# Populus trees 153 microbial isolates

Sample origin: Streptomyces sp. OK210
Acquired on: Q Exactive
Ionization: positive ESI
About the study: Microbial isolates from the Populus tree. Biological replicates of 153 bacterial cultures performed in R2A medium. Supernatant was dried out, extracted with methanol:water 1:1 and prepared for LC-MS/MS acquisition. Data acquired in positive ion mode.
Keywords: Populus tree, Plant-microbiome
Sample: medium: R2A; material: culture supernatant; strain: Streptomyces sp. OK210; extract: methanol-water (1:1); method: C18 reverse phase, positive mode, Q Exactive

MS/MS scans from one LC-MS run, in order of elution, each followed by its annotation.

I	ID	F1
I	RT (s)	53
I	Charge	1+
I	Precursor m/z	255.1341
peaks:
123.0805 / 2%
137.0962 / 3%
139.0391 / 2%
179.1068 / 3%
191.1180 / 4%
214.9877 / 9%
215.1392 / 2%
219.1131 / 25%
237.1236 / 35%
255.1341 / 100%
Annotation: Main product ions: 237.1236 C12H17N2O3+, 219.1131 C12H15N2O2+. Likely formula C12H18N2O4 ([M+H]+, ion C12H19N2O4+). (p = 0.94)

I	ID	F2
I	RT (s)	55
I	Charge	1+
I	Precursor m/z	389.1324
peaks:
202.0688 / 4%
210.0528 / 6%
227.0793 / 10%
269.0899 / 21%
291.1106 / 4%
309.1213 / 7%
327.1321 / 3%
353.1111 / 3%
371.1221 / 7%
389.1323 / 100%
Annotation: Main product ions: 371.1221 C17H20N2NaO6+, 309.1213 C16H18N2NaO3+, 269.0899 C13H14N2NaO3+, 227.0793 C11H12N2NaO2+, 210.0528 C11H9NNaO2+, 202.0688 C6H13NNaO5+. Likely formula C17H22N2O7 ([M+Na]+, ion C17H22N2NaO7+). (p = 0.96).
Possible structures for C17H22N2O7 [M+Na]+ (probability): O=CC(NC(Cc1c[nH]c2ccccc12)C(=O)O)C(O)C(O)C(O)CO (in silico), p=0.12; O=C(O)C(CC1=C2C=CC=CC2N=C1)NCC1(O)OCC(O)C(O)C1O, p=0.10; O=C(O)C(Cc1c[nH]c2ccccc12)NCC(=O)C(O)C(O)C(O)CO, p=0.03; other, p=0.75

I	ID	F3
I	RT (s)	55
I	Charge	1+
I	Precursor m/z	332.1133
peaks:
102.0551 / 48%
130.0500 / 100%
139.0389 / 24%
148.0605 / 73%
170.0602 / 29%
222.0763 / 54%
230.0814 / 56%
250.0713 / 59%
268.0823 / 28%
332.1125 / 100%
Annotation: Fragments: 250.0713 C12H12NO5+, 148.0605 C5H10NO4+, 130.0500 C5H8NO3+. Level 4: C17H18NO6+.

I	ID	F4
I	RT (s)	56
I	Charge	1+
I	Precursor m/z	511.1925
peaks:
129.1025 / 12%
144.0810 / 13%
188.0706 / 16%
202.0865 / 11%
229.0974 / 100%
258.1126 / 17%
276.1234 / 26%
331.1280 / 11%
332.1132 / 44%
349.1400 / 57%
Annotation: Peaks explained: 349.1400 C17H21N2O6+, 332.1132 C17H18NO6+, 276.1234 C15H18NO4+, 258.1126 C15H16NO3+, 229.0974 C13H13N2O2+, 188.0706 C11H10NO2+. Likely formula C23H30N2O11 ([M+H]+, ion C23H31N2O11+). (p = 0.92)

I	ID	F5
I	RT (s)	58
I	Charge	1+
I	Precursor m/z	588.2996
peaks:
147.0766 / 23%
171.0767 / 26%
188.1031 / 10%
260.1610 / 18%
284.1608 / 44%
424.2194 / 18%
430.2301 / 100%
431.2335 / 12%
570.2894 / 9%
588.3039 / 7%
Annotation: Likely formula C24H41N7O10 ([M+H]+, ion C24H42N7O10+). Likely class: Carboxylic acids and derivatives. (p = 0.91)
